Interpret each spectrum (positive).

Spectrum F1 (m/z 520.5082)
97.1030: 2.8 | 179.1514: 2.5 |
252.2684: 15.0 C17H34N+ | 264.2672: 100.0 C18H34N+ |
265.2700: 25.0 | 282.2759: 19.1 C18H36NO+ |
310.0104: 2.2 | 341.2037: 2.4 |
490.4979: 2.4 | 520.5068: 60.2 C34H66NO2+ (precursor)
Which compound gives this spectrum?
Ion formula C34H66NO2+; adduct and structure open. Class: Sphingolipids. Estimated probability 1.00. Eluted at 828 s.

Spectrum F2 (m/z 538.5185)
252.2695: 10.8 C17H34N+ | 256.2588: 2.5 |
264.2669: 100.0 C18H34N+ | 265.2712: 18.4 |
282.2787: 15.3 C18H36NO+ | 502.4994: 11.4 C34H64NO+ (loss of 2 H2O) |
503.4948: 2.9 | 520.5091: 82.6 C34H66NO2+ (loss of H2O) |
521.5146: 24.2 | 522.5159: 7.2
Annotation?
[M+H]+ of Cer 18:1;O2/16:0, C34H67NO3 (rule-based lipid annotation). Eluted at 827 s.

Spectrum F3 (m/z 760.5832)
86.0951: 2.5 | 124.9989: 2.3 |
184.0721: 100.0 C5H15NO4P+ | 185.0764: 2.1 |
465.0114: 2.0 | 756.5492: 3.2 |
757.4974: 2.2 | 757.5650: 5.4 |
758.5522: 3.0 | 760.5876: 57.0 C42H83NO8P+ (precursor)
Best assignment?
Lipid: PC 34:1 (C42H82NO8P, [M+H]+). Eluted at 867 s.

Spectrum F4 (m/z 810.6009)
124.9976: 3.0 | 146.9816: 4.8 |
184.0722: 100.0 C5H15NO4P+ | 185.0752: 4.2 |
603.5351: 3.7 | 625.4898: 2.5 |
751.5323: 3.8 | 808.5784: 17.9 |
808.6716: 2.8 | 810.6023: 35.3 C46H85NO8P+ (precursor)
Which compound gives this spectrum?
Likely formula C46H84NO8P ([M+H]+, ion C46H85NO8P+). Estimated probability 0.91. Eluted at 820 s.

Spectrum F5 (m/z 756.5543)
86.0965: 3.7 | 146.9810: 4.2 |
184.0719: 100.0 C5H15NO4P+ | 185.0745: 5.9 |
574.4914: 2.3 | 613.5257: 3.5 |
753.5526: 3.0 | 754.5443: 2.5 |
754.5936: 2.5 | 756.5520: 20.8 C42H79NO8P+ (precursor)
What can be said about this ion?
Likely formula C42H78NO8P ([M+H]+, ion C42H79NO8P+). Class: Glycerophospholipids. Estimated probability 0.95. Eluted at 847 s.

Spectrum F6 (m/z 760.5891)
125.0007: 2.2 | 146.9809: 1.4 |
184.0255: 1.2 | 184.0726: 100.0 C5H15NO4P+ |
185.0756: 6.7 | 756.5582: 1.1 |
757.5582: 4.6 | 758.5593: 1.6 |
760.5869: 54.9 C42H83NO8P+ (precursor)
Identity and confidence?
Likely formula C42H82NO8P ([M+H]+, ion C42H83NO8P+). Class: Glycerophospholipids. Estimated probability 0.96. Eluted at 836 s.

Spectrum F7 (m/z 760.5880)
101.0726: 1.1 | 124.9993: 3.6 |
184.0727: 100.0 C5H15NO4P+ | 185.0756: 6.6 |
552.5002: 1.3 | 691.5419: 1.6 |
756.5557: 3.3 | 757.5608: 6.7 |
758.5645: 3.4 | 760.5881: 58.6 C42H83NO8P+ (precursor)
Which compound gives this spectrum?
Likely formula C42H82NO8P ([M+H]+, ion C42H83NO8P+). Class: Glycerophospholipids. Estimated probability 0.96. Eluted at 834 s.

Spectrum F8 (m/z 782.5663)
146.9817: 23.3 C2H5NaO4P+ | 184.0727: 75.6 |
599.5013: 11.4 | 643.5287: 28.7 |
644.5317: 13.1 | 723.4929: 18.8 C39H73NaO8P+ (loss of C3H9N) |
724.4882: 4.5 C38H72NNaO8P+ (loss of C4H10) | 779.5287: 5.9 |
780.5561: 4.0 | 782.5684: 100.0 C42H82NNaO8P+ (precursor)
What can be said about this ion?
Ion formula C42H82NNaO8P+; adduct and structure open. Class: Glycerophospholipids. Estimated probability 0.97. Eluted at 874 s.

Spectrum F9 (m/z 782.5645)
146.9824: 12.2 C4H4O4P+ | 184.0716: 100.0 |
577.5298: 6.4 | 599.4969: 22.5 |
600.4894: 4.9 | 643.5225: 5.5 |
723.4897: 10.6 C39H73NaO8P+ (loss of C3H9N) | 779.5165: 5.0 |
780.5961: 5.4 | 782.5671: 50.7 C42H82NNaO8P+ (precursor)
Annotation?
Ion formula C42H82NNaO8P+; adduct and structure open. Class: Glycerophospholipids. Estimated probability 0.97. Eluted at 867 s.

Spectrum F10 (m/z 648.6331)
80.9491: 8.2 | 252.2694: 7.5 C17H34N+ |
262.2516: 12.9 C18H32N+ | 264.2682: 100.0 C18H34N+ |
265.2702: 21.7 | 282.2768: 14.5 C18H36NO+ |
628.6025: 24.7 | 629.6046: 11.3 |
630.6202: 38.7 C42H80NO2+ (loss of H2O) | 631.6232: 12.4
Annotation?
Likely formula C42H81NO3 ([M+H]+, ion C42H82NO3+). Class: Sphingolipids. Estimated probability 0.95. Eluted at 858 s.

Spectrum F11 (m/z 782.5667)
86.0959: 7.5 C5H12N+ | 146.9805: 51.2 C2H5NaO4P+ |
184.0722: 97.2 | 577.5190: 13.1 |
578.5304: 7.9 C40H68NO+ | 599.4993: 23.0 |
600.5020: 16.3 C33H72NNaO4P+ | 723.4952: 29.0 C39H73NaO8P+ (loss of C3H9N) |
724.4977: 9.7 | 782.5668: 100.0 C42H82NNaO8P+ (precursor)
Which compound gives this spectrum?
Ion formula C42H82NNaO8P+; adduct and structure open. Class: Glycerophospholipids. Estimated probability 0.97. Eluted at 833 s.

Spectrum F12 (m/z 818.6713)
264.2726: 38.0 | 282.2762: 46.8 C18H36NO+ |
300.2951: 24.3 | 638.6071: 90.1 C40H80NO4+ |
639.6194: 41.8 | 656.6179: 100.0 C40H82NO5+ |
657.6202: 57.4 C44H81O3+ | 814.6303: 18.6 |
815.0471: 20.2 | 815.5018: 29.7
Annotation?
Likely formula C46H91NO10 ([M+H]+, ion C46H92NO10+). Estimated probability 0.92. Eluted at 863 s.

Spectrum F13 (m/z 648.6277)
252.2715: 12.1 | 264.2670: 100.0 C18H34N+ |
265.2708: 18.4 | 282.2759: 13.2 C18H36NO+ |
612.6052: 9.7 C42H78NO+ (loss of 2 H2O) | 628.6036: 17.6 |
629.6035: 8.1 | 630.6182: 78.2 C42H80NO2+ (loss of H2O) |
631.6171: 24.2 | 645.5285: 9.5
Identity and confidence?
Cer 18:1;O2/24:1, C42H81NO3, [M+H]+; ceramide by its class-specific fragments. Eluted at 862 s.

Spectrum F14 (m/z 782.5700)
86.0973: 6.4 C5H12N+ | 146.9805: 29.3 C2H5NaO4P+ |
184.0725: 68.0 | 185.0752: 5.8 |
577.5236: 12.9 | 599.5010: 22.4 |
600.5110: 8.2 | 723.4965: 18.7 |
724.4989: 10.2 | 782.5712: 100.0 C42H82NNaO8P+ (precursor)
What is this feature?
C42H82NO8P, [M+Na]+: PC 34:1 or an isomer (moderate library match). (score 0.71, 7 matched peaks). Eluted at 835 s.

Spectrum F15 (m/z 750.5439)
184.0718: 18.8 C5H15NO4P+ | 361.2719: 54.6 C23H37O3+ |
362.2784: 12.7 C19H41NO3P+ | 390.2745: 29.3 |
609.5181: 24.7 | 610.5306: 10.4 C37H73NO3P+ |
747.5105: 25.8 | 747.6160: 9.0 |
748.5132: 11.1 | 750.5437: 100.0 C43H77NO7P+ (precursor)
Best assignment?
Ion formula C43H77NO7P+; adduct and structure open. Class: Glycerophospholipids. Estimated probability 0.99. Eluted at 833 s.

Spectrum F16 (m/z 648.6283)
252.2668: 9.4 C17H34N+ | 264.2680: 100.0 C18H34N+ |
265.2658: 11.0 | 282.2799: 18.8 C18H36NO+ |
285.2441: 6.2 | 417.3903: 6.5 |
630.6227: 53.1 | 631.6319: 11.3 |
632.6194: 12.8 | 645.5423: 8.6
What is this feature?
ceramide; Cer 18:1;O2/24:1; C42H81NO3; [M+H]+. Eluted at 866 s.

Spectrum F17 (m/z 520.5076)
83.0840: 4.0 | 252.2708: 6.3 |
256.2597: 3.2 | 264.1125: 2.6 |
264.2667: 100.0 C18H34N+ | 265.2690: 34.0 |
282.2786: 21.6 C18H36NO+ | 502.5048: 6.5 |
503.4990: 2.9 | 520.5085: 64.9 C34H66NO2+ (precursor)
Which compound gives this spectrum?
Ion formula C34H66NO2+; adduct and structure open. Class: Sphingolipids. Estimated probability 1.00. Eluted at 829 s.

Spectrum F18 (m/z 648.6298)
252.2683: 17.0 C17H34N+ | 262.2552: 9.8 |
264.2680: 100.0 C18H34N+ | 265.2711: 35.0 |
282.2806: 18.6 | 628.6036: 37.1 |
629.5958: 6.8 | 630.6171: 26.5 C42H80NO2+ (loss of H2O) |
631.6288: 10.9 | 645.5151: 6.2
Which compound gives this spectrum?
ceramide; Cer 18:1;O2/24:1; C42H81NO3; [M+H]+. Double-bond positions are not determined. Eluted at 860 s.

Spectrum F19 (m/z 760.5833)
124.9987: 2.3 | 146.9772: 1.5 |
184.0720: 100.0 C5H15NO4P+ | 185.0738: 3.8 |
215.1162: 1.4 | 380.2516: 1.6 |
756.5273: 1.9 | 757.5428: 2.9 |
758.5739: 2.6 | 760.5822: 58.9 C42H83NO8P+ (precursor)
Best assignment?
PC 34:1, C42H82NO8P, [M+H]+; phosphatidylcholine by its class-specific fragments. Eluted at 869 s.

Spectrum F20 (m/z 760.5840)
124.9972: 3.5 | 184.0717: 100.0 C5H15NO4P+ |
185.0776: 6.4 | 186.0745: 1.8 |
380.2528: 1.8 | 505.3320: 1.4 |
692.6039: 1.4 | 756.5566: 2.0 |
757.5542: 4.8 | 760.5856: 65.3 C42H83NO8P+ (precursor)
Annotation?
Fragments are those of a phosphatidylcholine. Mass fits PC 34:1, C42H82NO8P, as [M+H]+. Sum composition; the individual chains are not resolved. Eluted at 868 s.

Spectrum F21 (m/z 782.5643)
146.9796: 20.8 | 184.0716: 36.0 |
577.5151: 5.4 | 599.5019: 13.0 |
600.5072: 4.2 | 643.5250: 34.2 |
644.5306: 14.6 | 723.4907: 12.1 C39H73NaO8P+ (loss of C3H9N) |
724.4958: 8.3 | 782.5642: 100.0 C42H82NNaO8P+ (precursor)
What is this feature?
Ion formula C42H82NNaO8P+; adduct and structure open. Class: Glycerophospholipids. Estimated probability 0.97. Eluted at 876 s.

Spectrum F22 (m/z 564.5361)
252.2633: 14.2 | 262.2536: 19.6 C18H32N+ |
263.2611: 4.4 | 264.2677: 100.0 C18H34N+ |
265.2716: 22.7 | 282.2780: 21.8 C18H36NO+ |
283.2787: 6.6 | 528.5138: 9.3 C36H66NO+ (loss of 2 H2O) |
546.5250: 77.7 C36H68NO2+ (loss of H2O) | 547.5388: 10.4
What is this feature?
ceramide; Cer 18:1;O2/18:1; C36H69NO3; [M+H]+. Eluted at 835 s.

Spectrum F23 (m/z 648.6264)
252.2666: 13.7 C17H34N+ | 264.2669: 100.0 C18H34N+ |
265.2711: 11.8 | 282.2733: 8.8 |
628.5958: 10.1 | 629.6072: 5.4 |
630.6163: 49.6 C42H80NO2+ (loss of H2O) | 631.6227: 17.9 |
645.5643: 5.1 | 645.5972: 8.4
Best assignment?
Likely formula C42H81NO3 ([M+H]+, ion C42H82NO3+). Estimated probability 0.96. Eluted at 863 s.

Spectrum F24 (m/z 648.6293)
252.2670: 8.5 C17H34N+ | 264.2664: 100.0 C18H34N+ |
265.2723: 28.4 | 282.2780: 17.3 C18H36NO+ |
283.2814: 9.1 | 612.6171: 9.3 |
628.5993: 20.5 | 630.6215: 36.5 |
631.6215: 30.8 | 632.6337: 7.4
What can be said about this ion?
Fragments are those of a ceramide. Mass fits Cer 18:1;O2/24:1, C42H81NO3, as [M+H]+. Eluted at 861 s.

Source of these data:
Sample origin: Mus musculus
MS platform: maXis
Preparation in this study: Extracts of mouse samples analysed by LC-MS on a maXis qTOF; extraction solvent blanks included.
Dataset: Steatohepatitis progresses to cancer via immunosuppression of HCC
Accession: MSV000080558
